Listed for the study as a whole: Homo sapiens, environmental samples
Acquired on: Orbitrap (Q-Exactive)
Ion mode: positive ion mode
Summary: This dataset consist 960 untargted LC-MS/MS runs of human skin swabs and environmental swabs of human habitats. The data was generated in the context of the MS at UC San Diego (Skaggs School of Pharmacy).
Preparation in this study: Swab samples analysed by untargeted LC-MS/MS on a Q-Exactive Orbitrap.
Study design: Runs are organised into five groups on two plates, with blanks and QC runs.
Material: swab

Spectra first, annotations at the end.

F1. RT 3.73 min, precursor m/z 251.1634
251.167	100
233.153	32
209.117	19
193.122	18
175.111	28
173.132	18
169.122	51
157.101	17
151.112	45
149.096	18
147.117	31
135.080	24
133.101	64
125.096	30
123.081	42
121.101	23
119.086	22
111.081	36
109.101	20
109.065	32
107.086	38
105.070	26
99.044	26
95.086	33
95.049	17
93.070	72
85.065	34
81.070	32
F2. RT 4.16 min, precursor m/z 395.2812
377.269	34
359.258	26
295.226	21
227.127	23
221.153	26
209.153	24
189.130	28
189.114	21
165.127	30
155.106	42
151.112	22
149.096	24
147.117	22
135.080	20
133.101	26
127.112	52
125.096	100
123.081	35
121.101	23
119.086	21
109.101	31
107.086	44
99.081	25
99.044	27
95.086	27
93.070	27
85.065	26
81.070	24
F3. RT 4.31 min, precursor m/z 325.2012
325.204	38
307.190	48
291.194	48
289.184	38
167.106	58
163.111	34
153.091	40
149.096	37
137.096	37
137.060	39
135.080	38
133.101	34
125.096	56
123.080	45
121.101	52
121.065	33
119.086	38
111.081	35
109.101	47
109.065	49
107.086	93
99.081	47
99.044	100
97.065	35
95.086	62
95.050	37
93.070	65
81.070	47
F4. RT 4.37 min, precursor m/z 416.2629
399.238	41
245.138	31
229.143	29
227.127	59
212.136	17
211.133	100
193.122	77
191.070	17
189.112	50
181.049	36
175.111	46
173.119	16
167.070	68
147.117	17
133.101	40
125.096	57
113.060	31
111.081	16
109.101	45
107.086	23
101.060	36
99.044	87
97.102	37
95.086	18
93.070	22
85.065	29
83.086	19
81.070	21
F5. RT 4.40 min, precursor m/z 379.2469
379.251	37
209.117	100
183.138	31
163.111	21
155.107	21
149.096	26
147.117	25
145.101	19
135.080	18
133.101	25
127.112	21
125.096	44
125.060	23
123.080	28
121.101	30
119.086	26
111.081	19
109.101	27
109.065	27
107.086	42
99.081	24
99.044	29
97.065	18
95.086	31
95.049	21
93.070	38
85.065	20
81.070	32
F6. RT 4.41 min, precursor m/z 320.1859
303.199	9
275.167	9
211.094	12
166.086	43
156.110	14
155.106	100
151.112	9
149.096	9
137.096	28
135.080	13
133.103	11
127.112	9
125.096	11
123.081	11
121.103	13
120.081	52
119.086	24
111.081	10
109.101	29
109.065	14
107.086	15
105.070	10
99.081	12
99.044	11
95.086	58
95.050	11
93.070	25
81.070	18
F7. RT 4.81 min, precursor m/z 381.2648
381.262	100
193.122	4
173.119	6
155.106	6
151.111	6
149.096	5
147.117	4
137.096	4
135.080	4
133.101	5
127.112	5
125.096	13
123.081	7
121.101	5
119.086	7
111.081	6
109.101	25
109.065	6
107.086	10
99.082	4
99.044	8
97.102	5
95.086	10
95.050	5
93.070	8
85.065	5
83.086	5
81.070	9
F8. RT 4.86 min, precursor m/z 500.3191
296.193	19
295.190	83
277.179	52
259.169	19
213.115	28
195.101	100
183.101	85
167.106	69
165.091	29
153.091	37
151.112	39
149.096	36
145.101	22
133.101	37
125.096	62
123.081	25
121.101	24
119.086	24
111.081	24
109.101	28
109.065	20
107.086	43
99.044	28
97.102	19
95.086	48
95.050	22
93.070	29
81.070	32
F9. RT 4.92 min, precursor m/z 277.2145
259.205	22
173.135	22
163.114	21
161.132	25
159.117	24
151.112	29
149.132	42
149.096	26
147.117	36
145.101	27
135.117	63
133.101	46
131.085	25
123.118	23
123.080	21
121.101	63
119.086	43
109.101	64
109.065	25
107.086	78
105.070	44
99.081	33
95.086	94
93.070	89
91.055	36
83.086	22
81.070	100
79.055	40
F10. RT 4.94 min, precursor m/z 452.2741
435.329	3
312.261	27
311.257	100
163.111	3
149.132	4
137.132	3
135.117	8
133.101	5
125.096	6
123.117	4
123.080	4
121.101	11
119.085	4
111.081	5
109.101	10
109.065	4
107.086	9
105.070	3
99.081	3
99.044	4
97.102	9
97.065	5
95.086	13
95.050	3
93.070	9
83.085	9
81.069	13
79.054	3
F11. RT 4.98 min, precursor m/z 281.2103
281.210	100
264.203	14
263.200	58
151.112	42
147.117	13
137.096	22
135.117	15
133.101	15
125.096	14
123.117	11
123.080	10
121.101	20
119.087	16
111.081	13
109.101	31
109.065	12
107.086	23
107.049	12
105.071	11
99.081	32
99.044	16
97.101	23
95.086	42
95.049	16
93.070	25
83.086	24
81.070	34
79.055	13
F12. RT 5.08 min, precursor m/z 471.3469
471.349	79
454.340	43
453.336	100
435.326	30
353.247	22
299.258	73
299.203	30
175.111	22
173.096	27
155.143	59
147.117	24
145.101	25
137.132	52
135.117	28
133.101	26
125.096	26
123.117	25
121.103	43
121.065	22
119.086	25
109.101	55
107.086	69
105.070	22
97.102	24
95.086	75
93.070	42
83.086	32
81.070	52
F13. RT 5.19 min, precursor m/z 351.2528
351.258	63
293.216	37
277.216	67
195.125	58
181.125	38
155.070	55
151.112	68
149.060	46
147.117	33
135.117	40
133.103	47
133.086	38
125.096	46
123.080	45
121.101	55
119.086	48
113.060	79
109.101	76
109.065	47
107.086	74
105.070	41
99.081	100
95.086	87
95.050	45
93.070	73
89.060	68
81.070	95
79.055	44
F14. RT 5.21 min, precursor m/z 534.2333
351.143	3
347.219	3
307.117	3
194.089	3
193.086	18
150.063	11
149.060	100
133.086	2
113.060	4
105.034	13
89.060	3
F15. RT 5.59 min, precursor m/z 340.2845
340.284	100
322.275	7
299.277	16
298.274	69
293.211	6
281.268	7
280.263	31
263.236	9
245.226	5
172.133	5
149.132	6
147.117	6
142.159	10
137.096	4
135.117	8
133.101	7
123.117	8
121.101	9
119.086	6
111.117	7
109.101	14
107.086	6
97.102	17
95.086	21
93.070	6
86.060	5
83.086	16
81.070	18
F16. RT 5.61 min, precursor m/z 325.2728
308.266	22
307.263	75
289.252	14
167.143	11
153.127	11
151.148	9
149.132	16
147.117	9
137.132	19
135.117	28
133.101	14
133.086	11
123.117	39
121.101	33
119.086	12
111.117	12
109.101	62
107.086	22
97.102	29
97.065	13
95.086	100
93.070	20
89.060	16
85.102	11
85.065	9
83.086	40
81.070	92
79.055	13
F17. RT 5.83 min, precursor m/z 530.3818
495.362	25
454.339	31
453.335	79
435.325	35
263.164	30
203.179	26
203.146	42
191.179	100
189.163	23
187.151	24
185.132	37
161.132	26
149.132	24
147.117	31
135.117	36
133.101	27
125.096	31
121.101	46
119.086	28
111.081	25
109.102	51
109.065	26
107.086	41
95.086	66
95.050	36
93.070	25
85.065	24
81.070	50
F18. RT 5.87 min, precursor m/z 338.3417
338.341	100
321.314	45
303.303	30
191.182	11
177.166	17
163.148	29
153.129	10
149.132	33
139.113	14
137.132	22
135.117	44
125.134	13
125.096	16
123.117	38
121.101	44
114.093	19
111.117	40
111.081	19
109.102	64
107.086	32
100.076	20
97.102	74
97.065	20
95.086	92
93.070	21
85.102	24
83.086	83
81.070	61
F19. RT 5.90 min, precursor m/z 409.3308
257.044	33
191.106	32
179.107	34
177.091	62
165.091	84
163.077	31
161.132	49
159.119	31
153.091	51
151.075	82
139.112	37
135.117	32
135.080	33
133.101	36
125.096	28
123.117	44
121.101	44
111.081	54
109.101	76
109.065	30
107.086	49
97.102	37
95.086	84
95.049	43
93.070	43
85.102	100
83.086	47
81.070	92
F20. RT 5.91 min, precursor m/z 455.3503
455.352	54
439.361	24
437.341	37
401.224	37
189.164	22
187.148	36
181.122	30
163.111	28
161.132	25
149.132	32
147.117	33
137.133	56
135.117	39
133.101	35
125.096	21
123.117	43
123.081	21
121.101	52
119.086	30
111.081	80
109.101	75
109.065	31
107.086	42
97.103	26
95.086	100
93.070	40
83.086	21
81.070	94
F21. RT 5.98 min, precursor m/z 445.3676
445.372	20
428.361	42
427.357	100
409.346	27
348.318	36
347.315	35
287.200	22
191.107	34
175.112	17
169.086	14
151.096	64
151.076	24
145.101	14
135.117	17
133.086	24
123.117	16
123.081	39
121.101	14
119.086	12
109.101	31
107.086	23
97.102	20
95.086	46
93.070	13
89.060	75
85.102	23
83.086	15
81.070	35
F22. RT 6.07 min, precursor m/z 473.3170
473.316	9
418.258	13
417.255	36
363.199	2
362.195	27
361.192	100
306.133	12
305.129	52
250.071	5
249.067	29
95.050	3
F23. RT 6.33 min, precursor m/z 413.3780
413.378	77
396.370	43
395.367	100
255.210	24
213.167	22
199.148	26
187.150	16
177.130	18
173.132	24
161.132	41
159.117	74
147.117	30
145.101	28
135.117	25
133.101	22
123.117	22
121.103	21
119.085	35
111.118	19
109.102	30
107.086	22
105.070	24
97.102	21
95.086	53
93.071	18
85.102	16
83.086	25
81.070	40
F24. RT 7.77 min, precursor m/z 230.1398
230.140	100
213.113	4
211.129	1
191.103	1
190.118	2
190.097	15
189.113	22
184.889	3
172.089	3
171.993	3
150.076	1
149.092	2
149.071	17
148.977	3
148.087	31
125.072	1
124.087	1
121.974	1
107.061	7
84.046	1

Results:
F1 (251.1634): Unknown.
F2 (395.2812): Composition C23H39O5+; not identified further.
Peak formulas, by exact mass: 81.070 C6H9+; 85.065 C5H9O+; 93.070 C7H9+; 95.086 C7H11+; 99.044 C5H7O2+; 99.081 C6H11O+; 107.086 C8H11+; 109.101 C8H13+; 119.086 C9H11+; 127.112 C8H15O+; 147.117 C11H15+; 151.112 C10H15O+; 155.106 C9H15O2+; 165.127 C11H17O+; 209.153 C13H21O2+ loss of C10H18O3; 221.153 C14H21O2+ loss of C9H18O3; 227.127 C12H19O4+ loss of C11H20O; 295.226 C18H31O3+ loss of C5H8O2; 359.258 C23H35O3+ loss of 2 H2O; 377.269 C23H37O4+ loss of H2O
F3 (325.2012): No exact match. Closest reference: FA 18:3;O2 ([M+H-H2O]+ 293.2111), shifted by +31.9898 (+O2). Ion formula C18H29O5+. Suggests two more oxygens. The formula is firmer than the structure.
Peak formulas, by exact mass: 81.070 C6H9+; 93.070 C7H9+; 95.050 C6H7O+; 95.086 C7H11+; 97.065 C6H9O+; 99.044 C5H7O2+; 107.086 C8H11+; 109.065 C7H9O+; 109.101 C8H13+; 111.081 C7H11O+; 119.086 C9H11+; 121.065 C8H9O+; 137.060 C8H9O2+ loss of C10H20O3; 137.096 C9H13O+ loss of C9H16O4; 163.111 C11H15O+ loss of C7H14O4; 167.106 C10H15O2+ loss of C8H14O3; 307.190 C18H27O4+ loss of H2O; 325.204 C18H29O5+ (precursor)
F4 (416.2629): C21H38NO7+; most likely C21H34O7 as [M+NH4]+. No structure assigned. Confidence 0.86.
Peak formulas, by exact mass: 81.070 C6H9+; 83.086 C6H11+; 85.065 C5H9O+; 93.070 C7H9+; 95.086 C7H11+; 97.102 C7H13+; 99.044 C5H7O2+; 101.060 C5H9O2+; 107.086 C8H11+; 109.101 C8H13+; 111.081 C7H11O+; 113.060 C6H9O2+; 147.117 C11H15+; 167.070 C9H11O3+; 173.119 C12H15N+•; 175.111 C12H15O+; 181.049 C9H9O4+; 189.112 C9H17O4+; 191.070 C11H11O3+; 193.122 C12H17O2+; 211.133 C12H19O3+; 227.127 C12H19O4+ loss of C9H19NO3; 229.143 C12H21O4+ loss of C9H17NO3; 245.138 C12H21O5+ loss of C9H17NO2; 399.238 C21H35O7+ loss of NH3
F5 (379.2469): Composition C22H35O5+; not identified further. Confidence 1.00.
Peak formulas, by exact mass: 81.070 C6H9+; 85.065 C5H9O+; 93.070 C7H9+; 95.049 C6H7O+; 95.086 C7H11+; 97.065 C6H9O+; 99.044 C5H7O2+; 99.081 C6H11O+; 107.086 C8H11+; 109.065 C7H9O+; 109.101 C8H13+; 111.081 C7H11O+; 119.086 C9H11+; 125.060 C7H9O2+; 127.112 C8H15O+; 145.101 C11H13+; 147.117 C11H15+; 155.107 C9H15O2+; 163.111 C11H15O+; 183.138 C11H19O2+ loss of C11H16O3; 209.117 C12H17O3+ loss of C10H18O2; 379.251 C22H35O5+ (precursor)
F6 (320.1859): C18H26NO4+; most likely C18H25NO4 as [M+H]+. No structure assigned.
Peak formulas, by exact mass: 81.070 C6H9+; 93.070 C7H9+; 95.050 C6H7O+; 95.086 C7H11+; 99.044 C5H7O2+; 99.081 C6H11O+; 105.070 C8H9+; 107.086 C8H11+; 109.065 C7H9O+; 109.101 C8H13+; 111.081 C7H11O+; 119.086 C9H11+; 120.081 C8H10N+; 127.112 C8H15O+ loss of C10H11NO3; 137.096 C9H13O+ loss of C9H13NO3; 151.112 C10H15O+ loss of C8H11NO3; 155.106 C9H15O2+ loss of C9H11NO2; 166.086 C9H12NO2+ loss of C9H14O2
F7 (381.2648): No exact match. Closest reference: Sterebin A, CC(=O)C=CC1C(C)(O)C(O)C(O)C2C(C)(C)CCCC21C ([M+H]+ 311.2217), shifted by +70.0419 (+C4H6O). Likely C22H36O5, observed as [M+H]+. The formula is firmer than the structure.
Peak formulas, by exact mass: 81.070 C6H9+; 83.086 C6H11+; 85.065 C5H9O+; 93.070 C7H9+; 95.050 C6H7O+; 95.086 C7H11+; 97.102 C7H13+; 99.044 C5H7O2+; 107.086 C8H11+; 109.065 C7H9O+; 109.101 C8H13+; 111.081 C7H11O+; 119.086 C9H11+; 127.112 C8H15O+; 137.096 C9H13O+; 147.117 C11H15+; 151.111 C10H15O+; 155.106 C9H15O2+; 193.122 C12H17O2+ loss of C10H20O3; 381.262 C22H37O5+ (precursor)
F8 (500.3191): Composition C26H46NO8+; not identified further. Confidence 0.98.
Peak formulas, by exact mass: 81.070 C6H9+; 93.070 C7H9+; 95.050 C6H7O+; 95.086 C7H11+; 97.102 C7H13+; 99.044 C5H7O2+; 107.086 C8H11+; 109.065 C7H9O+; 109.101 C8H13+; 111.081 C7H11O+; 119.086 C9H11+; 145.101 C11H13+; 151.112 C10H15O+; 165.091 C10H13O2+; 167.106 C10H15O2+; 183.101 C10H15O3+; 195.101 C11H15O3+; 213.115 C14H15NO+•; 259.169 C17H23O2+; 277.179 C17H25O3+; 295.190 C17H27O4+
F9 (277.2145): Not annotated.
F10 (452.2741): LPE 16:1, C21H42NO7P, [M+H]+; lysophosphatidylethanolamine by its class-specific fragments. The chain is known only by its carbons and double bonds.
Peak formulas, by exact mass: 81.069 C6H9+; 83.085 C6H11+; 93.070 C7H9+; 95.086 C7H11+; 97.065 C6H9O+; 97.102 C7H13+; 107.086 C8H11+; 109.065 C7H9O+; 109.101 C8H13+; 111.081 C7H11O+; 123.117 C9H15+; 135.117 C10H15+; 149.132 C11H17+; 311.257 C19H35O3+ loss of C2H8NO4P
F11 (281.2103): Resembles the [M+H-H2O]+ spectrum of FA 18:3;O2 (m/z 293.2111); the precursor differs by -C. Ion formula C17H29O3+. The scaffold is a hypothesis.
Peak formulas, by exact mass: 79.055 C6H7+; 81.070 C6H9+; 83.086 C6H11+ loss of C11H18O3; 93.070 C7H9+ loss of C10H20O3; 95.049 C6H7O+ loss of C11H22O2; 95.086 C7H11+ loss of C10H18O3; 97.101 C7H13+ loss of C10H16O3; 99.081 C6H11O+ loss of C11H18O2; 107.049 C7H7O+ loss of C10H22O2; 107.086 C8H11+ loss of C9H18O3; 109.065 C7H9O+ loss of C10H20O2; 109.101 C8H13+ loss of C9H16O3; 111.081 C7H11O+ loss of C10H18O2; 123.117 C9H15+ loss of C8H14O3; 135.117 C10H15+ loss of C7H14O3; 137.096 C9H13O+ loss of C8H16O2; 147.117 C11H15+ loss of C6H14O3; 151.112 C10H15O+ loss of C7H14O2; 263.200 C17H27O2+ loss of H2O; 281.210 C17H29O3+ (precursor)
F12 (471.3469): Composition C30H47O4+; not identified further. Confidence 1.00.
Peak formulas, by exact mass: 81.070 C6H9+; 83.086 C6H11+; 93.070 C7H9+; 95.086 C7H11+; 97.102 C7H13+; 105.070 C8H9+; 107.086 C8H11+; 109.101 C8H13+; 119.086 C9H11+; 121.065 C8H9O+; 123.117 C9H15+; 135.117 C10H15+; 137.132 C10H17+; 145.101 C11H13+; 147.117 C11H15+; 155.143 C10H19O+; 173.096 C12H13O+; 175.111 C12H15O+; 299.258 C18H35O3+ loss of C12H12O; 353.247 C24H33O2+ loss of C6H14O2; 435.326 C30H43O2+ loss of 2 H2O; 453.336 C30H45O3+ loss of H2O; 471.349 C30H47O4+ (precursor)
F13 (351.2528): C21H35O4+; most likely C21H34O4 as [M+H]+. No structure assigned.
Peak formulas, by exact mass: 79.055 C6H7+; 81.070 C6H9+; 93.070 C7H9+; 95.050 C6H7O+; 95.086 C7H11+; 99.081 C6H11O+; 105.070 C8H9+; 107.086 C8H11+; 109.065 C7H9O+; 109.101 C8H13+; 113.060 C6H9O2+; 119.086 C9H11+; 135.117 C10H15+; 147.117 C11H15+; 149.060 C9H9O2+; 151.112 C10H15O+; 155.070 C8H11O3+ loss of C13H24O; 277.216 C18H29O2+ loss of C3H6O2
F14 (534.2333): C27H36NO10+; most likely C27H32O10 as [M+NH4]+. No structure assigned. Likely class: Benzene and substituted derivatives.
Peak formulas, by exact mass: 105.034 C7H5O+; 113.060 C6H9O2+; 149.060 C9H9O2+; 193.086 C11H13O3+
Candidates for C27H32O10 [M+NH4]+, with the chance of each: 17% O=C(CCCC(=O)OCCOCCOC(=O)c1ccccc1)OCCOCCOC(=O)c1ccccc1 (in silico); 3% CC(CC(=O)OCCOCCOC(=O)c1ccccc1)C(=O)OCCOCCOC(=O)c1ccccc1 (in silico); 80% other
F15 (340.2845): Composition C20H38NO3+; not identified further.
Peak formulas, by exact mass: 81.070 C6H9+; 83.086 C6H11+; 86.060 C4H8NO+; 93.070 C7H9+; 95.086 C7H11+; 97.102 C7H13+; 107.086 C8H11+; 109.101 C8H13+; 111.117 C8H15+; 119.086 C9H11+; 123.117 C9H15+; 135.117 C10H15+; 137.096 C9H13O+; 142.159 C9H20N+ loss of C11H18O3; 147.117 C11H15+ loss of C9H23NO3; 149.132 C11H17+ loss of C9H21NO3; 172.133 C9H18NO2+ loss of C11H20O; 245.226 C18H29+ loss of C2H9NO3; 263.236 C18H31O+ loss of C2H7NO2; 280.263 C18H34NO+ loss of C2H4O2; 298.274 C18H36NO2+ loss of C2H2O; 322.275 C20H36NO2+ loss of H2O; 340.284 C20H38NO3+ (precursor)
F16 (325.2728): Composition C20H37O3+; not identified further.
Peak formulas, by exact mass: 79.055 C6H7+; 81.070 C6H9+; 83.086 C6H11+; 85.065 C5H9O+; 85.102 C6H13+; 93.070 C7H9+; 95.086 C7H11+; 97.065 C6H9O+; 97.102 C7H13+; 107.086 C8H11+; 109.101 C8H13+; 111.117 C8H15+; 119.086 C9H11+; 123.117 C9H15+; 135.117 C10H15+ loss of C10H22O3; 137.132 C10H17+ loss of C10H20O3; 147.117 C11H15+ loss of C9H22O3; 149.132 C11H17+ loss of C9H20O3; 151.148 C11H19+ loss of C9H18O3; 153.127 C10H17O+ loss of C10H20O2; 167.143 C11H19O+ loss of C9H18O2; 289.252 C20H33O+ loss of 2 H2O; 307.263 C20H35O2+ loss of H2O
F17 (530.3818): C32H52NO5+; most likely C32H48O5 as [M+NH4]+. No structure assigned.
Peak formulas, by exact mass: 81.070 C6H9+; 85.065 C5H9O+; 93.070 C7H9+; 95.050 C6H7O+; 95.086 C7H11+; 107.086 C8H11+; 109.065 C7H9O+; 109.102 C8H13+; 111.081 C7H11O+; 119.086 C9H11+; 135.117 C10H15+; 147.117 C11H15+; 149.132 C11H17+; 161.132 C12H17+; 185.132 C14H17+; 189.163 C14H21+; 191.179 C14H23+; 203.179 C15H23+; 263.164 C16H23O3+; 435.325 C30H43O2+ loss of C2H9NO3; 453.335 C30H45O3+ loss of C2H7NO2
F18 (338.3417): Lipid FA 22:1 amide (C22H43NO, [M+H]+), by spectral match. The chain is known only by its carbons and double bonds. Class: fatty acid amide.
Peak formulas, by exact mass: 81.070 C6H9+; 83.086 C6H11+; 85.102 C6H13+; 93.070 C7H9+; 95.086 C7H11+; 97.065 C6H9O+; 97.102 C7H13+; 100.076 C5H10NO+; 107.086 C8H11+; 109.102 C8H13+; 111.081 C7H11O+; 111.117 C8H15+; 123.117 C9H15+; 135.117 C10H15+; 137.132 C10H17+; 149.132 C11H17+ loss of C11H27NO; 163.148 C12H19+ loss of C10H25NO; 303.303 C22H39+ loss of H2O + NH3; 321.314 C22H41O+ loss of NH3; 338.341 C22H44NO+ (precursor)
F19 (409.3308): Ion formula probably C25H45O4+. Confidence 0.81.
Peak formulas, by exact mass: 81.070 C6H9+; 83.086 C6H11+; 85.102 C6H13+; 93.070 C7H9+; 95.049 C6H7O+; 95.086 C7H11+; 97.102 C7H13+; 107.086 C8H11+; 109.065 C7H9O+; 109.101 C8H13+; 111.081 C7H11O+; 123.117 C9H15+; 135.117 C10H15+; 139.112 C9H15O+; 151.075 C9H11O2+; 161.132 C12H17+; 165.091 C10H13O2+; 177.091 C11H13O2+; 179.107 C11H15O2+; 191.106 C12H15O2+
F20 (455.3503): C30H47O3+; most likely C30H46O3 as [M+H]+. No structure assigned. Likely class: Prenol lipids. Confidence 0.82.
Peak formulas, by exact mass: 81.070 C6H9+; 83.086 C6H11+; 93.070 C7H9+; 95.086 C7H11+; 107.086 C8H11+; 109.065 C7H9O+; 109.101 C8H13+; 111.081 C7H11O+; 119.086 C9H11+; 123.117 C9H15+; 135.117 C10H15+; 137.133 C10H17+; 147.117 C11H15+; 149.132 C11H17+; 161.132 C12H17+; 163.111 C11H15O+; 181.122 C11H17O2+; 187.148 C14H19+; 189.164 C14H21+; 437.341 C30H45O2+ loss of H2O; 455.352 C30H47O3+ (precursor)
F21 (445.3676): Composition C29H49O3+; not identified further. Confidence 0.94.
Peak formulas, by exact mass: 81.070 C6H9+; 83.086 C6H11+; 85.102 C6H13+; 93.070 C7H9+; 95.086 C7H11+; 97.102 C7H13+; 107.086 C8H11+; 109.101 C8H13+; 119.086 C9H11+; 123.117 C9H15+; 135.117 C10H15+; 145.101 C11H13+; 151.076 C9H11O2+; 169.086 C9H13O3+; 175.112 C12H15O+; 191.107 C12H15O2+; 287.200 C19H27O2+ loss of C10H22O; 409.346 C29H45O+ loss of 2 H2O; 427.357 C29H47O2+ loss of H2O; 445.372 C29H49O3+ (precursor)
F22 (473.3170): C29H46O3P+; most likely C29H45O3P as [M+H]+. No structure assigned. Likely class: Benzene and substituted derivatives. Confidence 0.94.
Peak formulas, by exact mass: 249.067 C13H14O3P+; 305.129 C17H22O3P+ loss of C12H24; 361.192 C21H30O3P+ loss of C8H16; 417.255 C25H38O3P+ loss of C4H8; 473.316 C29H46O3P+ (precursor)
Candidates for C29H45O3P [M+H]+, with the chance of each: 25% CC(C)(C)c1ccc(OP(C)(=O)Oc2ccc(C(C)(C)C)cc2C(C)(C)C)c(C(C)(C)C)c1; 14% bis(2,4-ditert-butylphenyl) methyl phosphite, COP(Oc1ccc(C(C)(C)C)cc1C(C)(C)C)Oc1ccc(C(C)(C)C)cc1C(C)(C)C; 11% Cc1cc(C(C)(C)C)c(OP(O)Oc2ccc(C(C)(C)C)cc2C(C)(C)C)c(C(C)(C)C)c1; 50% other
F23 (413.3780): Composition C29H49O+; not identified further. Likely class: Steroids and steroid derivatives. Confidence 1.00.
Peak formulas, by exact mass: 81.070 C6H9+; 83.086 C6H11+; 95.086 C7H11+; 97.102 C7H13+; 105.070 C8H9+; 107.086 C8H11+; 109.102 C8H13+; 119.085 C9H11+; 123.117 C9H15+; 135.117 C10H15+; 145.101 C11H13+; 147.117 C11H15+; 159.117 C12H15+; 161.132 C12H17+; 173.132 C13H17+; 199.148 C15H19+; 255.210 C19H27+ loss of C10H22O; 395.367 C29H47+ loss of H2O; 413.378 C29H49O+ (precursor)
F24 (230.1398): Composition C12H16N5+; not identified further.
Peak formulas, by exact mass: 107.061 C6H7N2+ loss of C6H9N3; 148.087 C8H10N3+ loss of C4H6N2; 189.113 C10H13N4+ loss of C2H3N; 213.113 C12H13N4+ loss of NH3; 230.140 C12H16N5+ (precursor)
